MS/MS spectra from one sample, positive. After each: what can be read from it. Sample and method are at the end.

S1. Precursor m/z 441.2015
145.028   24% C9H5O2+
177.054   100% C10H9O3+ feruloyl acylium
178.058   4%
248.127   3% C14H18NO3+ (*CCCCNC(=O)C=Cc1ccc(O)c(OC)c1)
265.154   29% C14H21N2O3+ (*NCCCCNC(=O)C=Cc1ccc(O)c(OC)c1)
Interpretation: Putatively Diferuloyl putrescine (C24H28N2O6, [M+H]+): COc1cc(C=CC(=O)NCCCCNC(=O)C=Cc2ccc(O)c(OC)c2)ccc1O. Compound class: Benzenoids > Phenols. Eluted at 3.7 min.

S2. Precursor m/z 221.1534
93.070   18% C7H9+ loss of C7H12O2
105.070   16% C8H9+ loss of C6H12O2
119.086   19% C9H11+ loss of C5H10O2
133.101   12% C10H13+ loss of C4H8O2
161.132   25% C12H17+ loss of C2H4O2
175.028   16%
175.148   19% C13H19+ loss of CH2O2
193.159   100% C13H21O+ loss of CO
203.143   18% C14H19O+ loss of H2O
221.154   51% precursor
Interpretation: The ion is C14H21O2+. Estimated probability 1.00. Eluted at 3.7 min.

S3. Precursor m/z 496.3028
86.096   15% C5H12N+
104.107   13% C5H14NO+
125.000   6% C2H6O4P+
184.073   100% C5H15NO4P+
266.150   2%
478.293   4% C23H45NO7P+ loss of H2O
Interpretation: [M+H]+ of PC 15:0, C23H46NO8P. Estimated probability 0.95. Eluted at 3.7 min.

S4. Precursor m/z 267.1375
79.054   2%
107.049   100% C7H7O+ loss of C11H12O
121.065   10% C8H9O+ loss of C10H10O
133.065   29% C9H9O+ loss of C9H10O
147.080   20% C10H11O+ loss of C8H8O
159.080   14% C11H11O+ loss of C7H8O
173.096   3%
263.107   5%
267.138   27% precursor
Interpretation: The ion is C18H19O2+. Estimated probability 1.00. Eluted at 3.7 min.

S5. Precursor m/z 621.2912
148.075   49% C9H10NO+
164.071   58% C9H10NO2+
166.086   75% C9H12NO2+
297.124   43% C17H17N2O3+
311.138   93% C18H19N2O3+
313.154   100% C18H21N2O3+
337.119   54% C19H17N2O4+
339.133   63% C19H19N2O4+
436.224   61%
452.217   51% C25H30N3O5+ loss of C8H11NO3
Interpretation: Likely formula C33H40N4O8 ([M+H]+, ion C33H41N4O8+). Likely class: Tetrapyrroles and derivatives. Estimated probability 0.97. Eluted at 3.7 min.

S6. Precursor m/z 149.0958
56.050   12%
79.054   26% C6H7+ loss of C4H6O
81.070   26% C6H9+ loss of C4H4O
91.054   13% C7H7+ loss of C3H6O
93.070   59% C7H9+ loss of C3H4O
107.049   12% C7H7O+ loss of C3H6
107.085   37% C8H11+ loss of C2H2O
121.101   25% C9H13+ loss of CO
131.086   11% C10H11+ loss of H2O
149.096   100% precursor
Interpretation: The ion is C10H13O+. Estimated probability 1.00. Eluted at 3.8 min.

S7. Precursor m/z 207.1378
79.054   29% C6H7+ loss of C7H12O2
91.054   26% C7H7+ loss of C6H12O2
93.070   48% C7H9+ loss of C6H10O2
105.070   25% C8H9+ loss of C5H10O2
107.086   21% C8H11+ loss of C5H8O2
119.086   26% C9H11+ loss of C4H8O2
147.117   100% C11H15+ loss of C2H4O2
171.117   24% C13H15+ loss of 2 H2O
189.127   39% C13H17O+ loss of H2O
207.138   57% precursor
Interpretation: The ion is C13H19O2+. Estimated probability 1.00. Eluted at 3.8 min.

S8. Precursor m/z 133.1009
67.055   2%
74.024   9%
79.054   5% C6H7+ loss of C4H6
86.096   3%
88.039   3%
91.054   50% C7H7+ loss of C3H6
105.070   100% C8H9+ loss of C2H4
106.073   4%
131.085   5%
133.101   89% precursor
Interpretation: The ion is C10H13+. Estimated probability 1.00. Eluted at 3.8 min.

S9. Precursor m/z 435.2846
82.065   9% C5H8N+
84.081   100% C5H10N+
86.097   7% C5H12N+
123.055   34% C6H7N2O+
124.039   17% C6H6NO2+
288.195   9% C18H26NO2+ loss of C6H13NO3
306.243   6% C19H32NO2+ loss of C5H7NO3
371.269   7% C23H35N2O2+ loss of CH2O2 + H2O
389.279   10% C23H37N2O3+ loss of CH2O2
435.283   37% precursor
Interpretation: The ion is C24H39N2O5+. Estimated probability 0.97. Eluted at 3.8 min.

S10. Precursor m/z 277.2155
67.055   23% C5H7+
79.054   24% C6H7+ loss of C12H22O2
81.070   36% C6H9+ loss of C12H20O2
93.070   50% C7H9+ loss of C11H20O2
95.085   25% C7H11+ loss of C11H18O2
107.085   33% C8H11+ loss of C10H18O2
119.086   22% C9H11+ loss of C9H18O2
121.101   35% C9H13+ loss of C9H16O2
135.117   31% C10H15+ loss of C8H14O2
277.215   100% precursor
Interpretation: The ion is C18H29O2+. Estimated probability 1.00. Eluted at 3.9 min.

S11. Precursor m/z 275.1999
81.070   12% C6H9+ loss of C12H18O2
91.054   15% C7H7+ loss of C11H20O2
93.070   12% C7H9+ loss of C11H18O2
105.070   21% C8H9+ loss of C10H18O2
119.085   17% C9H11+ loss of C9H16O2
133.101   23% C10H13+ loss of C8H14O2
147.117   19% C11H15+ loss of C7H12O2
159.116   18% C12H15+ loss of C6H12O2
177.127   15% C12H17O+ loss of C6H10O
275.200   100% precursor
Interpretation: The ion is C18H27O2+. Likely class: Fatty Acyls. Estimated probability 1.00. Eluted at 3.9 min.

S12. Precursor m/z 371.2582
81.070   9% C6H9+
95.086   18% C7H11+
119.086   10% C9H11+
145.101   13% C11H13+
157.101   11% C12H13+
159.117   16% C12H15+
225.164   10% C17H21+ loss of C7H14O3
335.237   18% C24H31O+ loss of 2 H2O
353.247   100% C24H33O2+ loss of H2O
354.253   13%
Interpretation: The ion is C24H35O3+. Estimated probability 1.00. Eluted at 4.0 min.

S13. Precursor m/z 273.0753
95.049   18% C6H7O+ loss of C9H6O4
107.049   38% C7H7O+ loss of C8H6O4
123.044   100% C7H7O2+ loss of C8H6O3
131.085   4%
151.039   29% C8H7O3+ loss of C7H6O2
153.018   15% C7H5O4+ loss of C8H8O
179.034   52% C9H7O4+ loss of C6H6O
227.070   20% C14H11O3+ loss of CH2O2
255.064   28% C15H11O4+ loss of H2O
273.075   92% precursor
Interpretation: Level 3: related to the [M+H]+ ion of Dihydrodaidzein, O=C1c2ccc(O)cc2OCC1c1ccc(O)cc1, with +O (+15.9949 Da). Likely C15H12O5, observed as [M+H]+. Most simply an extra oxygen (hydroxylated or oxidized form), position undetermined. The formula is firmer than the structure. Eluted at 4.0 min.

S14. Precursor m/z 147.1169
67.054   10% C5H7+ loss of C6H8
79.054   8% C6H7+ loss of C5H8
81.070   7% C6H9+ loss of C5H6
84.081   6%
91.054   45% C7H7+ loss of C4H8
93.070   4% C7H9+ loss of C4H6
105.070   77% C8H9+ loss of C3H6
119.085   71% C9H11+ loss of C2H4
124.015   4%
147.117   100% precursor
Interpretation: The ion is C11H15+. Estimated probability 1.00. Eluted at 4.0 min.

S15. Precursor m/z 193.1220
91.054   21% C7H7+ loss of C5H10O2
97.065   17% C6H9O+ loss of C6H8O
119.085   23% C9H11+ loss of C3H6O2
133.101   37% C10H13+ loss of C2H4O2
135.044   24% C8H7O2+ loss of C4H10
147.117   69% C11H15+ loss of CH2O2
149.096   17% C10H13O+ loss of C2H4O
157.101   52% C12H13+ loss of 2 H2O
175.112   97% C12H15O+ loss of H2O
193.122   100% precursor
Interpretation: The ion is C12H17O2+. Estimated probability 1.00. Eluted at 4.0 min.

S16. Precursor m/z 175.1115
67.054   5% C5H7+ loss of C7H8O
91.054   10% C7H7+ loss of C5H8O
105.070   10% C8H9+ loss of C4H6O
119.085   16% C9H11+ loss of C3H4O
129.070   8% C10H9+ loss of C2H6O
131.085   7% C10H11+ loss of C2H4O
133.101   9% C10H13+ loss of C2H2O
147.117   15% C11H15+ loss of CO
157.101   35% C12H13+ loss of H2O
175.111   100% precursor
Interpretation: The ion is C12H15O+. Estimated probability 1.00. Eluted at 4.1 min.

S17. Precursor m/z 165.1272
67.055   12% C5H7+ loss of C6H10O
81.070   24% C6H9+ loss of C5H8O
91.054   14% C7H7+ loss of C4H10O
93.070   16% C7H9+ loss of C4H8O
105.070   27% C8H9+ loss of C3H8O
107.085   16% C8H11+ loss of C3H6O
119.085   24% C9H11+ loss of C2H6O
121.101   30% C9H13+ loss of C2H4O
147.117   60% C11H15+ loss of H2O
165.127   100% precursor
Interpretation: The ion is C11H17O+. Likely class: Organooxygen compounds. Estimated probability 1.00. Eluted at 4.1 min.

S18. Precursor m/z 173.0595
103.054   18% C8H7+ loss of C3H2O2
115.054   8% C9H7+ loss of C2H2O2
117.070   39% C9H9+ loss of C2O2
131.049   13% C9H7O+ loss of C2H2O
131.085   13%
145.064   34% C10H9O+ loss of CO
145.101   8%
150.014   8%
155.061   12%
173.059   100% precursor
Interpretation: The ion is C11H9O2+. Estimated probability 1.00. Eluted at 4.1 min.

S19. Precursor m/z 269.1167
81.070   4%
107.050   5% C7H7O+ loss of C10H10O2
110.071   4%
121.065   6% C8H9O+ loss of C9H8O2
131.086   3%
147.080   4% C10H11O+ loss of C7H6O2
175.075   100% C11H11O2+ loss of C6H6O
251.106   38% C17H15O2+ loss of H2O
255.935   3%
269.116   62% precursor
Interpretation: The ion is C17H17O3+. Estimated probability 1.00. Eluted at 4.1 min.

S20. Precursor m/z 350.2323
105.071   4% C8H9+
121.101   5% C9H13+
150.091   5% C9H12NO+
168.102   5% C9H14NO2+ loss of C11H18O2
264.158   6% C15H22NO3+ loss of C5H10O
278.177   5%
314.213   7%
332.221   91% C20H30NO3+ loss of H2O
345.029   5%
350.232   100% precursor
Interpretation: The ion is C20H32NO4+. Estimated probability 1.00. Eluted at 4.2 min.

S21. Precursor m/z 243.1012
105.070   13% C8H9+ loss of C7H6O3
107.049   53% C7H7O+ hydroxybenzyl
123.044   79% C7H7O2+ loss of C8H8O
124.048   3%
133.065   100% C9H9O+ loss of C6H6O2
134.069   3%
137.060   4% C8H9O2+ loss of C7H6O
149.059   5% C9H9O2+ (*C1COc2cc(O)ccc2C1)
216.048   9%
243.101   8% precursor
Interpretation: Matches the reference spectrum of Equol. Formula C15H14O3, ion [M+H]+, structure Oc1ccc(C2COc3cc(O)ccc3C2)cc1. Stereochemistry is not determined. Eluted at 4.2 min.

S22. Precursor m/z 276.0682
119.086   22% C9H11+ loss of C5H3NO3S
133.101   22%
200.029   71% C12H8OS+•
202.032   37% C11H8NOS+ loss of C3H6O2
216.048   25% C12H10NOS+ loss of C2H4O2
217.031   100% C12H9O2S+ loss of C2H5NO
231.047   90% C13H11O2S+ loss of CH3NO
244.042   68% C13H10NO2S+ loss of CH4O
259.042   28% C14H11O3S+ loss of NH3
276.068   55% precursor
Interpretation: The ion is C14H14NO3S+. Estimated probability 0.90. Eluted at 4.2 min.

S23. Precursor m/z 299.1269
107.049   66% C7H7O+ (*Cc1cccc(O)c1)
121.065   5% C8H9O+ loss of C10H10O3
133.065   100% C9H9O+ loss of C9H10O3
145.065   5% C10H9O+ loss of C8H10O3
149.060   6% C9H9O2+ loss of C9H10O2
235.112   7% C17H15O+ loss of CH2O2 + H2O
245.096   8% C18H13O+ loss of 3 H2O
263.106   19% C18H15O2+ loss of 2 H2O
281.117   12% C18H17O3+ loss of H2O
299.126   8% precursor
Interpretation: [M+H]+, C18H18O4, c1(O)cccc(CC2COC(=O)C2Cc2cccc(O)c2)c1, Enterolactone [level 2]. Belongs to Lignans, neolignans and related compounds > Furanoid lignans. Eluted at 4.3 min.

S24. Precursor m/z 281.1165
105.070   4% C8H9+ loss of C10H8O3
107.049   5% C7H7O+ loss of C11H10O2
133.065   100% C9H9O+ loss of C9H8O2
134.068   4%
149.059   10% C9H9O2+ loss of C9H8O
235.112   2%
245.096   9% C18H13O+ loss of 2 H2O
263.106   18% C18H15O2+ loss of H2O
281.116   20% precursor
Interpretation: The ion is C18H17O3+. Estimated probability 0.98. Eluted at 4.3 min.
Structure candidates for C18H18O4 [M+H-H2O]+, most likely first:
  Enterolactone, O=C1OCC(Cc2cccc(O)c2)C1Cc1cccc(O)c1, p=30%
  other, p=70%

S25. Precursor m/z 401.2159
93.070   36% C7H9+
97.101   87% C7H13+
107.085   67% C8H11+
121.101   59% C9H13+
125.096   100% C8H13O+
131.085   37% C10H11+
149.096   84% C10H13O+
167.107   49% C10H15O2+
177.091   39% C11H13O2+
189.112   84% C9H17O4+
Interpretation: Likely formula C20H32O8 ([M+H]+, ion C20H33O8+). Estimated probability 0.92. Eluted at 4.3 min.

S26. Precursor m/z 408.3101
81.070   12% C6H9+
95.085   7% C7H11+
107.085   13% C8H11+
109.101   8% C8H13+
133.102   7% C10H13+
159.117   12% C12H15+
201.164   8% C15H21+
355.262   100% C24H35O2+ loss of 2 H2O + NH3
373.273   11% C24H37O3+ loss of H2O + NH3
381.778   7%
Interpretation: The ion is C24H42NO4+. Likely class: Steroids and steroid derivatives. Estimated probability 1.00. Eluted at 4.3 min.

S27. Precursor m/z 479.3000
104.107   44%
109.064   12% C7H9O+
126.022   13%
145.101   5% C11H13+
184.073   13% C9H12O4+•
253.195   57% C19H25+
271.205   100% C19H27O+
272.208   9%
289.215   11% C19H29O2+ loss of C8H14O5
461.291   18% C27H41O6+ loss of H2O
Interpretation: Likely formula C27H42O7 ([M+H]+, ion C27H43O7+). Likely class: Steroids and steroid derivatives. Estimated probability 0.93. Eluted at 4.3 min.

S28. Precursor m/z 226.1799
81.070   40% C6H9+ loss of C7H15NO2
83.086   24% C6H11+ loss of C7H13NO2
95.086   27% C7H11+ loss of C6H13NO2
107.086   23% C8H11+ loss of C5H13NO2
121.101   23% C9H13+ loss of C4H11NO2
163.148   24% C12H19+ loss of CH5NO2
180.174   77% C12H22N+ loss of CH2O2
198.185   21% C12H24NO+ loss of CO
208.169   17% C13H22NO+ loss of H2O
226.180   100% precursor
Interpretation: The ion is C13H24NO2+. Estimated probability 1.00. Eluted at 4.3 min.

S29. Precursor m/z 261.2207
81.070   29% C6H9+ loss of C12H20O
95.085   22% C7H11+ loss of C11H18O
107.085   23% C8H11+ loss of C10H18O
121.101   25% C9H13+ loss of C9H16O
131.086   19% C10H11+ loss of C8H18O
135.117   27% C10H15+ loss of C8H14O
147.117   20% C11H15+ loss of C7H14O
161.132   18% C12H17+ loss of C6H12O
243.211   18% C18H27+ loss of H2O
261.221   100% precursor
Interpretation: The ion is C18H29O+. Estimated probability 1.00. Eluted at 4.4 min.

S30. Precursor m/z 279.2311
67.054   46% C5H7+
81.070   81% C6H9+ loss of C12H22O2
95.085   80% C7H11+ loss of C11H20O2
107.085   22% C8H11+ loss of C10H20O2
109.101   47% C8H13+ loss of C10H18O2
121.101   21% C9H13+ loss of C9H18O2
123.117   25% C9H15+ loss of C9H16O2
135.117   21% C10H15+ loss of C8H16O2
261.221   33% C18H29O+ loss of H2O
279.231   100% precursor
Interpretation: The ion is C18H31O2+. Likely class: Fatty Acyls. Estimated probability 1.00. Eluted at 4.4 min.

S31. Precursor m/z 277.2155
67.054   23% C5H7+
79.054   24% C6H7+ loss of C12H22O2
81.070   36% C6H9+ loss of C12H20O2
93.070   41% C7H9+ loss of C11H20O2
95.085   20% C7H11+ loss of C11H18O2
107.085   31% C8H11+ loss of C10H18O2
121.101   25% C9H13+ loss of C9H16O2
135.117   31% C10H15+ loss of C8H14O2
149.132   19% C11H17+ loss of C7H12O2
277.216   100% precursor
Interpretation: The ion is C18H29O2+. Estimated probability 1.00. Eluted at 4.4 min.

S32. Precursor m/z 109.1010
55.055   8% C4H7+ loss of C4H6
67.054   100% C5H7+ loss of C3H6
69.070   5% C5H9+ loss of C3H4
77.999   7%
79.054   7% C6H7+ loss of C2H6
81.034   7%
81.070   35% C6H9+ loss of C2H4
87.004   45%
107.085   6%
109.101   86% precursor
Interpretation: The ion is C8H13+. Estimated probability 1.00. Eluted at 4.4 min.

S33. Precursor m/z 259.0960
93.070   3%
119.049   5% C8H7O+ loss of C7H8O3
121.065   56% C8H9O+ (*C(C)c1ccc(O)cc1)
137.060   13% C8H9O2+ loss of C7H6O2
149.060   100% C9H9O2+ (*C(=O)C(C)c1ccc(O)cc1)
150.063   4%
165.055   21% C9H9O3+ (*C(C)C(=O)c1ccc(O)cc1O)
213.091   7% C14H13O2+ loss of CH2O2
241.085   4%
259.096   7% precursor
Interpretation: Best structure, with high confidence: O-Desmethylangolensin, CC(C(=O)c1ccc(O)cc1O)c1ccc(O)cc1 (C15H14O4, [M+H]+). Likely class: Stilbenes. Estimated probability 0.97. Eluted at 4.4 min.
Structure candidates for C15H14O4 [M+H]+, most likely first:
  O-Desmethylangolensin, CC(C(=O)c1ccc(O)cc1O)c1ccc(O)cc1, p=97%
  other, p=3%

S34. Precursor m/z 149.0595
67.054   8% C5H7+ loss of C4H2O2
79.054   10% C6H7+ loss of C3H2O2
81.070   16%
91.054   9% C7H7+ loss of C2H2O2
93.070   53% C7H9+ loss of C2O2
107.085   34%
121.028   18% C7H5O2+ loss of C2H4
121.065   100% C8H9O+ loss of CO
121.101   20%
149.060   38% precursor
Interpretation: The ion is C9H9O2+. Estimated probability 1.00. Eluted at 4.5 min.

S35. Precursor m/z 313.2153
119.085   83% C9H11+ loss of C12H18O2
133.101   60% C10H13+ loss of C11H16O2
145.101   33% C11H13+ loss of C10H16O2
157.101   54% C12H13+ loss of C9H16O2
159.117   41% C12H15+ loss of C9H14O2
171.117   76% C13H15+ loss of C8H14O2
173.132   21% C13H17+ loss of C8H12O2
185.132   23% C14H17+ loss of C7H12O2
199.148   22% C15H19+ loss of C6H10O2
313.215   100% precursor
Interpretation: Best ion formula, uncertain: C21H29O2+. Estimated probability 0.81. Eluted at 4.5 min.

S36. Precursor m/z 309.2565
81.070   29% C6H9+
93.070   15% C7H9+
95.085   22% C7H11+
109.064   23%
121.101   15% C9H13+ loss of C14H20
159.116   8% C12H15+ loss of C11H18
199.149   8% C15H19+ loss of C8H14
287.117   8%
291.197   14%
309.256   100% precursor
Interpretation: The ion is C23H33+. This ion alone may not settle the call. Estimated probability 0.93. Eluted at 4.5 min.

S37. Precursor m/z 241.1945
81.070   8% C6H9+ loss of C12H16
93.070   5% C7H9+ loss of C11H16
131.085   5% C10H11+ loss of C8H14
145.101   6% C11H13+ loss of C7H12
147.116   6% C11H15+ loss of C7H10
159.117   5% C12H15+ loss of C6H10
171.116   6% C13H15+ loss of C5H10
185.132   7% C14H17+ loss of C4H8
199.148   15% C15H19+ loss of C3H6
241.195   100% precursor
Interpretation: The ion is C18H25+. Estimated probability 0.94. Eluted at 4.5 min.

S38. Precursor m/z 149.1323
67.054   17% C5H7+ loss of C6H10
69.070   10% C5H9+ loss of C6H8
79.054   23% C6H7+ loss of C5H10
81.070   33% C6H9+ loss of C5H8
91.054   10% C7H7+ loss of C4H10
93.070   69% C7H9+ loss of C4H8
107.085   55% C8H11+ loss of C3H6
121.028   18%
121.101   34% C9H13+ loss of C2H4
149.132   100% precursor
Interpretation: The ion is C11H17+. Estimated probability 1.00. Eluted at 4.6 min.

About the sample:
Source: Mus musculus
Acquired on: Q Exactive
Preparation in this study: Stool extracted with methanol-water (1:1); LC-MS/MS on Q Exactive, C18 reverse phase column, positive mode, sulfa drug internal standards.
This injection: extract: methanol-water (1:1); method: C18 reverse phase, positive mode, Q Exactive; strain: C57BL/6N; material: stool; latitude and longitude as deposited: 42.06 N, 87.67 W; treatment: BBS (control); sleep: sleep deprivation; time: necropsy
Project: ONR Primary - Stool
Tags: sleep, GNPS, ONR, Stool, Metabolomics
